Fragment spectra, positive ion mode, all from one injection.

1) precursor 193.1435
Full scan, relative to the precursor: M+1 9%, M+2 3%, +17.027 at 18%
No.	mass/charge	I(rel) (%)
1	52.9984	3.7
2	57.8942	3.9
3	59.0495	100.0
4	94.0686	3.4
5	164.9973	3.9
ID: The ion is C9H21O4+. RT = 18.7 min Collision energy 35.
Fragment ions: 59.0495 C3H7O+

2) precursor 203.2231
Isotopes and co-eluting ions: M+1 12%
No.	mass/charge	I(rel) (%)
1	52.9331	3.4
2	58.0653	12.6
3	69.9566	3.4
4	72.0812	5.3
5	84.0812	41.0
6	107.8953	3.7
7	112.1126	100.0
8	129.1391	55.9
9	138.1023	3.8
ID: C10H26N4, seen as [M+H]+. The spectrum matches Spermine, NCCCNCCCCNCCCN (MSI level 2). Belongs to Organic nitrogen compounds > Organonitrogen compounds. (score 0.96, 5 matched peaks). RT = 18.7 min Collision energy 35.
Fragment ions: 129.1391 C7H17N2+ from *CCCCNCCCN; 84.0812 C5H10N+; 72.0812 C4H10N+; 58.0653 C3H8N+

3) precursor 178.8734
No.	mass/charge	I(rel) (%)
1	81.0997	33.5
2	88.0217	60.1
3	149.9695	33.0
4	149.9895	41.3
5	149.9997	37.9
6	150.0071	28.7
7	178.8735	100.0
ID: Unassigned. RT = 18.8 min Collision energy 35.

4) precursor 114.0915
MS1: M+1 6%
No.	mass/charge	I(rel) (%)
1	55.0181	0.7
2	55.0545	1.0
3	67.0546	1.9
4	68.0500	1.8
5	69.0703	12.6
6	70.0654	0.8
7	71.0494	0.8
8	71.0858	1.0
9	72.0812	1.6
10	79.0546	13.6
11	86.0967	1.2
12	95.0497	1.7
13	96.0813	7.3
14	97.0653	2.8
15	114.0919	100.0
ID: The ion is C6H12NO+. RT = 18.8 min Collision energy 35.
Fragment ions: 114.0919 C6H12NO+ (precursor); 97.0653 C6H9O+; 96.0813 C6H10N+; 86.0967 C5H12N+; 79.0546 C6H7+; 72.0812 C4H10N+; 71.0858 C5H11+; 71.0494 C4H7O+; 70.0654 C4H8N+; 69.0703 C5H9+; 68.0500 C4H6N+; 67.0546 C5H7+; 55.0545 C4H7+; 55.0181 C3H3O+

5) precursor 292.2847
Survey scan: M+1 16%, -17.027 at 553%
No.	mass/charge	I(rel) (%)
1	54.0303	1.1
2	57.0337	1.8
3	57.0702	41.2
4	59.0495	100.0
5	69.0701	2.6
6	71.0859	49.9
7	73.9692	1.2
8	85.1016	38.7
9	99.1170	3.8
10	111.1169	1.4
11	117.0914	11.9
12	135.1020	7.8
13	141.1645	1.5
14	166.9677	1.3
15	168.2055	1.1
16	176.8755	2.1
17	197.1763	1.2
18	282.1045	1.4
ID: Ion C16H38NO3+, likely [M+NH4]+ of C16H34O3; structure open. RT = 18.8 min Collision energy 35.
Fragment ions: 135.1020 C6H15O3+; 117.0914 C6H13O2+; 85.1016 C6H13+; 71.0859 C5H11+; 59.0495 C3H7O+; 57.0702 C4H9+

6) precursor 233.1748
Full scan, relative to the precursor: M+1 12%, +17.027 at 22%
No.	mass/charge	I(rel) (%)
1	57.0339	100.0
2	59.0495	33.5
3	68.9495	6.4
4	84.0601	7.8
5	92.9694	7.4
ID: The ion is C12H25O4+. RT = 18.8 min Collision energy 35.
Fragment ions: 59.0495 C3H7O+; 57.0339 C3H5O+
Chance of each structure: CC=COCC(C)OCC(C)OCC(C)O as [M+H]+ (5%); Tetrapropylene glycol, CC(O)COC(C)COC(C)COC(C)CO as [M+H-H2O]+ (5%); CC=COC(C)COCC(C)OCC(C)O as [M+H]+ (in silico) (4%); 3-[3-(3-prop-2-enoxypropoxy)propoxy]propan-1-ol, C=CCOCCCOCCCOCCCO as [M+H]+ (4%); not listed (82%)

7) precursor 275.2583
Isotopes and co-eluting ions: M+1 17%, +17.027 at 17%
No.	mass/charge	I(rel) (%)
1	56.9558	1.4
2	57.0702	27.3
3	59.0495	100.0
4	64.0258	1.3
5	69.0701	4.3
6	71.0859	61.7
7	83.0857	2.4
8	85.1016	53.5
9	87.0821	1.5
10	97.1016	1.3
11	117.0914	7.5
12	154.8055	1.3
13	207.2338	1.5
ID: Ion C16H35O3+, likely [M+H]+ of C16H34O3; structure open. RT = 18.8 min Collision energy 35.
Fragment ions: 117.0914 C6H13O2+; 85.1016 C6H13+; 71.0859 C5H11+; 69.0701 C5H9+; 59.0495 C3H7O+; 57.0702 C4H9+
Chance of each structure for C16H34O3 [M+H]+: 1-(1-decoxypropan-2-yloxy)propan-2-ol, CCCCCCCCCCOCC(C)OCC(C)O (11%); CC(C)CCCC(C)CCOCC(C)OCC(C)O (in silico) (8%); not listed (81%)

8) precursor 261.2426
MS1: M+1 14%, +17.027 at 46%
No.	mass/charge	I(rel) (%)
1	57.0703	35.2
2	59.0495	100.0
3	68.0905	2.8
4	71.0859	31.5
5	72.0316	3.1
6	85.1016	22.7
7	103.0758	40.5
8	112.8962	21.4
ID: Ion C15H33O3+, likely [M+H]+ of C15H32O3; structure open. Likely class: Organooxygen compounds. RT = 18.8 min Collision energy 35.
Fragment ions: 103.0758 C5H11O2+; 85.1016 C6H13+; 71.0859 C5H11+; 59.0495 C3H7O+; 57.0703 C4H9+
Chance of each structure for C15H32O3 [M+H]+: 1-[2-(2-methoxyethoxy)ethoxy]decane, CCCCCCCCCCOCCOCCOC (45%); not listed (55%)

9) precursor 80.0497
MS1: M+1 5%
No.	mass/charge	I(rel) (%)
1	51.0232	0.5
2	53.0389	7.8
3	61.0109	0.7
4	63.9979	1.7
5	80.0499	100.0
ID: The ion is C5H6N+. Possibly formed in the source. RT = 18.8 min Collision energy 35.
Fragment ions: 80.0499 C5H6N+ (precursor); 53.0389 C4H5+; 51.0232 C4H3+

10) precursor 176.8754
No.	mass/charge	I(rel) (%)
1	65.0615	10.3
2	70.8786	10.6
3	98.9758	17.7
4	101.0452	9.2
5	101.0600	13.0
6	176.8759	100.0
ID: Unknown. RT = 18.8 min Collision energy 35.

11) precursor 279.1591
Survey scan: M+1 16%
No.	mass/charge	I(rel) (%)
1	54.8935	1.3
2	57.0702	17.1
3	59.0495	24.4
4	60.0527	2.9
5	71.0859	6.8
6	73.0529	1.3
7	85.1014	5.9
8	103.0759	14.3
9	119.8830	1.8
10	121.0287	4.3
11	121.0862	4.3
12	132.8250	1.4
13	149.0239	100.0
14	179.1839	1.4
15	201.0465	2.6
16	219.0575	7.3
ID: C16H23O4+ fits the precursor and fragments; [M+H]+ of C16H22O4. Structure not assigned. RT = 18.8 min Collision energy 35.
Fragment ions: 149.0239 C8H5O3+; 121.0862 C5H13O3+; 121.0287 C7H5O2+; 103.0759 C5H11O2+; 85.1014 C6H13+; 71.0859 C5H11+; 59.0495 C3H7O+; 57.0702 C4H9+

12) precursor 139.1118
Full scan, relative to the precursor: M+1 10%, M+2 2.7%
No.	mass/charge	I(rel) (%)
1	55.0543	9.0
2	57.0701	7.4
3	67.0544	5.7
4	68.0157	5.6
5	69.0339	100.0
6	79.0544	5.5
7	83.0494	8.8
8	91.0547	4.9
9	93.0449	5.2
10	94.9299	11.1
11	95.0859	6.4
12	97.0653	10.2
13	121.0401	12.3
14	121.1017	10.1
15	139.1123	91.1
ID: Formula C9H14O, ion [M+H]+. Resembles Isophorone (CC1=CC(=O)CC(C)(C)C1) but not peak for peak; possibly an isomer. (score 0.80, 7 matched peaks). RT = 18.8 min Collision energy 35.
Fragment ions: 139.1123 C9H15O+ (precursor); 121.1017 C9H13+; 97.0653 C6H9O+; 95.0859 C7H11+; 83.0494 C5H7O+; 79.0544 C6H7+; 69.0339 C4H5O+; 67.0544 C5H7+; 55.0543 C4H7+

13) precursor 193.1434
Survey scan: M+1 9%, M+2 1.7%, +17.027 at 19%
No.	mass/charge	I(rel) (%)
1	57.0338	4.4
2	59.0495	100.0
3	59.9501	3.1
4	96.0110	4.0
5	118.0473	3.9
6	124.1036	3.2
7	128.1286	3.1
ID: The ion is C9H21O4+. RT = 18.8 min Collision energy 35.
Fragment ions: 59.0495 C3H7O+; 57.0338 C3H5O+
Chance of each structure for C9H20O4 [M+H]+: 2-[2-(2-hydroxypropoxy)propoxy]propan-1-ol, CC(O)COC(C)COC(C)CO (20%); 3-[3-(3-hydroxypropoxy)propoxy]propan-1-ol, OCCCOCCCOCCCO (12%); CC(CO)OCCCOCCCO (in silico) (4%); not listed (64%)

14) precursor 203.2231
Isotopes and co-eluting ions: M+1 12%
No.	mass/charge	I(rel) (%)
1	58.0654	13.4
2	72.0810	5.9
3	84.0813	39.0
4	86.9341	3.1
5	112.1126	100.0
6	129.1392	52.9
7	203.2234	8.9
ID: Level 2: Spermine | C10H26N4 | [M+H]+ | NCCCNCCCCNCCCN. Compound class: Organic nitrogen compounds > Organonitrogen compounds. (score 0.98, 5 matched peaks). RT = 18.8 min Collision energy 35.
Fragment ions: 203.2234 C10H27N4+ (precursor); 129.1392 C7H17N2+ from *CCCCNCCCN; 84.0813 C5H10N+; 72.0810 C4H10N+; 58.0654 C3H8N+

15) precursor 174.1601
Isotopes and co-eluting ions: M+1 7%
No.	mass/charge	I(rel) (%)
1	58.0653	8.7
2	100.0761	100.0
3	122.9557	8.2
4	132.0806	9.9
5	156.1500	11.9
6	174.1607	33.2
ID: Ion C8H20N3O+, likely [M+H]+ of C8H19N3O; structure open. Likely class: Carboxylic acids and derivatives. RT = 18.9 min Collision energy 35.
Fragment ions: 174.1607 C8H20N3O+ (precursor); 156.1500 C8H18N3+; 100.0761 C5H10NO+; 58.0653 C3H8N+
Chance of each structure for C8H19N3O [M+H]+: N-[3-(3-aminopropylamino)propyl]acetamide, CC(=O)NCCCNCCCN (15%); not listed (85%)

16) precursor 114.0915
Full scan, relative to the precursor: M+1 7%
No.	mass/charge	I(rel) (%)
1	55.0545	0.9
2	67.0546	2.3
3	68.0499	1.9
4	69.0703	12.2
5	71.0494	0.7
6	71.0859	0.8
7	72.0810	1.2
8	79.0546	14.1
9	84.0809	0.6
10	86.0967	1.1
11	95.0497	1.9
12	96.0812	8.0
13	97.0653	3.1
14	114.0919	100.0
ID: The ion is C6H12NO+. RT = 18.9 min Collision energy 35.
Fragment ions: 114.0919 C6H12NO+ (precursor); 97.0653 C6H9O+; 96.0812 C6H10N+; 86.0967 C5H12N+; 84.0809 C5H10N+; 79.0546 C6H7+; 72.0810 C4H10N+; 71.0859 C5H11+; 71.0494 C4H7O+; 69.0703 C5H9+; 68.0499 C4H6N+; 67.0546 C5H7+; 55.0545 C4H7+

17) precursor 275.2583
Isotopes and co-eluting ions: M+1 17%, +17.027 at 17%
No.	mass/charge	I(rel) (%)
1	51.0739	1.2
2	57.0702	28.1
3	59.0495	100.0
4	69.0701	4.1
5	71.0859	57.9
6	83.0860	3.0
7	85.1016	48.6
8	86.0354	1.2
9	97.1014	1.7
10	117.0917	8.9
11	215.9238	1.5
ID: Ion C16H35O3+, likely [M+H]+ of C16H34O3; structure open. RT = 18.9 min Collision energy 35.
Fragment ions: 117.0917 C6H13O2+; 85.1016 C6H13+; 71.0859 C5H11+; 69.0701 C5H9+; 59.0495 C3H7O+; 57.0702 C4H9+
Chance of each structure for C16H34O3 [M+H]+: 1-(1-decoxypropan-2-yloxy)propan-2-ol, CCCCCCCCCCOCC(C)OCC(C)O (11%); CC(C)CCCC(C)CCOCC(C)OCC(C)O (in silico) (8%); not listed (81%)

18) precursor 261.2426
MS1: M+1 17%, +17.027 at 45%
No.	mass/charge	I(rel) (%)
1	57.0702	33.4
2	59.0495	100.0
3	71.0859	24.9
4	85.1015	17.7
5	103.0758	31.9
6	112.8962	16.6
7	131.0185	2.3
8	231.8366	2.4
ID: Ion C15H33O3+, likely [M+H]+ of C15H32O3; structure open. Likely class: Organooxygen compounds. RT = 18.9 min Collision energy 35.
Fragment ions: 103.0758 C5H11O2+; 85.1015 C6H13+; 71.0859 C5H11+; 59.0495 C3H7O+; 57.0702 C4H9+
Chance of each structure for C15H32O3 [M+H]+: 1-[2-(2-methoxyethoxy)ethoxy]decane, CCCCCCCCCCOCCOCCOC (45%); not listed (55%)

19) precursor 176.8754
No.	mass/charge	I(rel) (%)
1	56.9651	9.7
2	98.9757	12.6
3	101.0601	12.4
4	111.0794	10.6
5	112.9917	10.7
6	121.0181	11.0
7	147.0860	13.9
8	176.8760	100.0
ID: Unknown. RT = 18.9 min Collision energy 35.

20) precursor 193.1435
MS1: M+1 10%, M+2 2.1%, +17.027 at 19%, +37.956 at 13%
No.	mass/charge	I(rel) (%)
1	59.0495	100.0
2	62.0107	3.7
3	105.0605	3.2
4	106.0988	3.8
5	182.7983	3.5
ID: The ion is C9H21O4+. RT = 18.9 min Collision energy 35.
Fragment ions: 59.0495 C3H7O+

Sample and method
Sample origin: Vibrio cholerae
Acquired on: Thermo Fusion Orbitrap
Material: bacterial cells
Genotype: wild type
Method: hilic pos
Strain: N16961 background
Sample: sample source: Bacterial origin
Data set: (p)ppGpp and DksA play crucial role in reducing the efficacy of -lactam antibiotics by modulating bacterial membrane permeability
